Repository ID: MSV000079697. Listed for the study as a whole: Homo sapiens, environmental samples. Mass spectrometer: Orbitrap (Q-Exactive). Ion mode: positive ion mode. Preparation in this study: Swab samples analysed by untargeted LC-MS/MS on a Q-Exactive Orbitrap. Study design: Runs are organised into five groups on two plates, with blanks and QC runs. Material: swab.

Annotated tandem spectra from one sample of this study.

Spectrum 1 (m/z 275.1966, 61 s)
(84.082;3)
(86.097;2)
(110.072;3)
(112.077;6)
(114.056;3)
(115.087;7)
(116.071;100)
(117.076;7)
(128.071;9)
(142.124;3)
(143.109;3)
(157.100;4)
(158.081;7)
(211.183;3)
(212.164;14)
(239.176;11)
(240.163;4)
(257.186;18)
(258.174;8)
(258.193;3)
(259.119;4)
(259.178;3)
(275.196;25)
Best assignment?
Main product ions: 257.186 C13H25N2O3+, 239.176 C13H23N2O2+, 212.164 C12H22NO2+, 116.071 C5H10NO2+. C13H27N2O4+; most likely C13H26N2O4 as [M+H]+. No structure assigned. Class: Carboxylic acids and derivatives.
Possible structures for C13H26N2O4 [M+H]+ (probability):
CCCCCC(O)CC(=O)NC(CCCN)C(=O)O (in silico) 0.20
something else 0.80

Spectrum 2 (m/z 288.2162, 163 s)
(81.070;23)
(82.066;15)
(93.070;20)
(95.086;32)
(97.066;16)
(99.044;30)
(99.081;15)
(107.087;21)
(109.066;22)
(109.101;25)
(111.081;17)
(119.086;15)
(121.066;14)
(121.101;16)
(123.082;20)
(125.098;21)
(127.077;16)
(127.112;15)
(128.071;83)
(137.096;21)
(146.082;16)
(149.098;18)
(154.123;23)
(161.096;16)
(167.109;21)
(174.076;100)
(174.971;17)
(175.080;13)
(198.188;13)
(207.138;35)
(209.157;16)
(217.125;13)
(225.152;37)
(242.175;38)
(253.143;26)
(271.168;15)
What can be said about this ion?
Assigned ions: 242.175 C13H24NO3+, 207.138 C13H19O2+, 174.076 C7H12NO4+. Composition C15H30NO4+; not identified further.

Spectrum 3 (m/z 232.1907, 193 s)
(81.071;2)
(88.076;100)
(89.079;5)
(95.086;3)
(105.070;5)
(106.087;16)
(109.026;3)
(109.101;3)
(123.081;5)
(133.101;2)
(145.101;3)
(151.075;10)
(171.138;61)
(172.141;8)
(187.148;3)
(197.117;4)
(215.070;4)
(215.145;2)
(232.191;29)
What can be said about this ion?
Peaks explained: 171.138 C10H19O2+, 88.076 C4H10NO+. C12H26NO3+; most likely C12H25NO3 as [M+H]+. No structure assigned. Class: Fatty Acyls.
Possible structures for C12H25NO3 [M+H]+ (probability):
N,N-bis(2-hydroxyethyl)octanamide, CCCCCCCC(=O)N(CCO)CCO 0.15
something else 0.85

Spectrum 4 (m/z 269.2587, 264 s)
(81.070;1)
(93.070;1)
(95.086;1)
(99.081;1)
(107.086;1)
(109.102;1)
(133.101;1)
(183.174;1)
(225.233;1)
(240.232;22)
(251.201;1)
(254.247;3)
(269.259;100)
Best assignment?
Main product ions: 240.232 C15H30NO+, 109.102 C8H13+, 95.086 C7H11+, 81.070 C6H9+. Tentative composition C16H33N2O+.

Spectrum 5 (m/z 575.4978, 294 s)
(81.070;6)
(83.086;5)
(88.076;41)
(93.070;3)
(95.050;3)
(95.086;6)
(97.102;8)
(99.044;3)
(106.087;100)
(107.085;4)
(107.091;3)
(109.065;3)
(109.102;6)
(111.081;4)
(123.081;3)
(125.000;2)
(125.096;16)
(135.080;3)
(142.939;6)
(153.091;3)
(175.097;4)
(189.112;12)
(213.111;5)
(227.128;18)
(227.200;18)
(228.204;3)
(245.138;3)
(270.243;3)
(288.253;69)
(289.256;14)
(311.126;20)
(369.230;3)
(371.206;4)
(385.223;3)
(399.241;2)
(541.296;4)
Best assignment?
Fragments: 288.253 C16H34NO3+, 227.128 C12H19O4+, 106.087 C4H12NO2+, 88.076 C4H10NO+. Composition C32H67N2O6+; not identified further. Class: Fatty Acyls.

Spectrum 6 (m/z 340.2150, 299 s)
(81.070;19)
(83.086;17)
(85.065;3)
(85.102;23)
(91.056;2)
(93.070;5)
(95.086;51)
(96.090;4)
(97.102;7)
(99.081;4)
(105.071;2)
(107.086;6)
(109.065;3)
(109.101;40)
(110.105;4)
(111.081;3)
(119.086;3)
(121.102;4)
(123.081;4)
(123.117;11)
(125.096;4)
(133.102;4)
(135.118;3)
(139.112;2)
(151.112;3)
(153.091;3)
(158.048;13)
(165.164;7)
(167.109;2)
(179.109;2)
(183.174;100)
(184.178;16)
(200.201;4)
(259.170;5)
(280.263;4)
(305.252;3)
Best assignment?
C15H34NO5S+; most likely C15H30O5S as [M+NH4]+. No structure assigned. This ion alone may not settle the call.

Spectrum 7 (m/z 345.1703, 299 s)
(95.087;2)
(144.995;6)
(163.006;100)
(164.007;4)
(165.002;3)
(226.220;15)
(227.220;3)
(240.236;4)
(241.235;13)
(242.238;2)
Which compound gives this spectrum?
C15H30NaO5S+; most likely C15H30O5S as [M+Na]+. No structure assigned. Class: Fatty Acyls.
Possible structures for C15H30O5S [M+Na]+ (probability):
1-dodecanoyloxypropane-1-sulfonic acid, CCCCCCCCCCCC(=O)OC(CC)S(=O)(=O)O 0.06
2-hydroxypropylsulfonyl dodecanoate, CCCCCCCCCCCC(=O)OS(=O)(=O)CC(C)O 0.04
something else 0.90

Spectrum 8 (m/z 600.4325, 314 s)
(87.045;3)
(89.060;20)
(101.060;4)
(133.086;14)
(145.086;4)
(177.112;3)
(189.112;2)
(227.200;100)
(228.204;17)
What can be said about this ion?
Main product ions: 227.200 C14H27O2+, 133.086 C6H13O3+, 89.060 C4H9O2+. C29H62NO11+; most likely C29H58O11 as [M+NH4]+. No structure assigned.
Possible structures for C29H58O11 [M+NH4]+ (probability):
CCCCCCCCCCCC(=O)OCCOCCOCCOCCOCC(O)COCCOCCOCCO (in silico) 0.05
CCCCCCCCCCCC(=O)OCCOCC(O)COCCOCCOCCOCCOCCOCCO (in silico) 0.04
CCCCCCCCCCCC(=O)OCCOCCOCCOCCOCCOCCOCCOCC(O)CO (in silico) 0.03
CCCCCCCCCCCC(=O)OCCOCCOCCOCC(O)COCCOCCOCCOCCO (in silico) 0.03
something else 0.85

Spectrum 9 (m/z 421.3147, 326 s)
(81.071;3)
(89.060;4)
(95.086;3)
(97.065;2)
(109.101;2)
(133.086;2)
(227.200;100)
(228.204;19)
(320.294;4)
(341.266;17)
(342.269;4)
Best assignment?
C22H45O7+; most likely C22H44O7 as [M+H]+. No structure assigned.
Possible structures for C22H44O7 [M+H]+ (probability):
CCCCCCCCCCCC(=O)OCCOCCOCCOCCOCCO 0.50
something else 0.50

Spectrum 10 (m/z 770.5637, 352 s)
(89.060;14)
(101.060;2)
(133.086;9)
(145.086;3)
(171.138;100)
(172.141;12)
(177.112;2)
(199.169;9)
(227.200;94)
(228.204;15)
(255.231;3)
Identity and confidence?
Assigned ions: 227.200 C14H27O2+, 199.169 C12H23O2+, 171.138 C10H19O2+, 133.086 C6H13O3+, 89.060 C4H9O2+. C39H80NO13+; most likely C39H76O13 as [M+NH4]+. No structure assigned.
Possible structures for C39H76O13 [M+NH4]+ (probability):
CCCCCCCCCCCC(=O)OCCOCCOCCOCCOCCOCCOCCOCCOCCOCCOC(=O)CCCCCC 0.14
CCCCCCCCCCC(=O)OCCOCCOCCOCCOCCOCCOCCOCCOCCOCCOC(=O)CCCCCCC (in silico) 0.06
something else 0.80

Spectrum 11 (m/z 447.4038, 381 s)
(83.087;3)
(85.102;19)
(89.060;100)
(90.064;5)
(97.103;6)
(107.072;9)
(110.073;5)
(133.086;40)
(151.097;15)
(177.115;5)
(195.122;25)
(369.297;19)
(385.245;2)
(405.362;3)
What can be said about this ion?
Assigned ions: 195.122 C8H19O5+, 151.097 C6H15O4+, 85.102 C6H13+. C26H55O5+; most likely C26H54O5 as [M+H]+. No structure assigned.
Possible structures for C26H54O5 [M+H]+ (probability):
2-[2-[2-(2-octadecoxyethoxy)ethoxy]ethoxy]ethanol, CCCCCCCCCCCCCCCCCCOCCOCCOCCOCCO 0.49
something else 0.51

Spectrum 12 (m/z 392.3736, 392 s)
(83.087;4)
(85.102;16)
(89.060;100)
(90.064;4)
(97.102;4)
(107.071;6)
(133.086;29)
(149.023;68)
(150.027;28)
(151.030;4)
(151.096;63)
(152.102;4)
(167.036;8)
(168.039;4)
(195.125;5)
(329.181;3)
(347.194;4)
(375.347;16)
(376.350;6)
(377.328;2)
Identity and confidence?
C22H50NO4+; most likely C22H46O4 as [M+NH4]+. No structure assigned.
Possible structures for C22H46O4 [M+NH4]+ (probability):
2-[2-(2-hexadecoxyethoxy)ethoxy]ethanol, CCCCCCCCCCCCCCCCOCCOCCOCCO 0.52
2-[2-[2-(2-hexyldecoxy)ethoxy]ethoxy]ethanol, CCCCCCCCC(CCCCCC)COCCOCCOCCO 0.04
CC(C)CCCCCCCCCCCCCOCCOCCOCCO (in silico) 0.03
something else 0.41

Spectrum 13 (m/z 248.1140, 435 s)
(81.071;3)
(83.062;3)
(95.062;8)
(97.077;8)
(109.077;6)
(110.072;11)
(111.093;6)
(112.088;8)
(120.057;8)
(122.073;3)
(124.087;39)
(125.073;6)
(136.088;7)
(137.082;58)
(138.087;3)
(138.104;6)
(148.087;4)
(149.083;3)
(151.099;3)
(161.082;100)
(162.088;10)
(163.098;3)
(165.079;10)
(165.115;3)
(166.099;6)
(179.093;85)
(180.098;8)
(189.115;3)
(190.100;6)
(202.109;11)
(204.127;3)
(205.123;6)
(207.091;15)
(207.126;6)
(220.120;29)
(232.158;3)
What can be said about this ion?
Peaks explained: 179.093 C8H11N4O+, 161.082 C8H9N4+, 137.082 C6H9N4+. Level 4: C11H13N5O2 | [M+H]+.
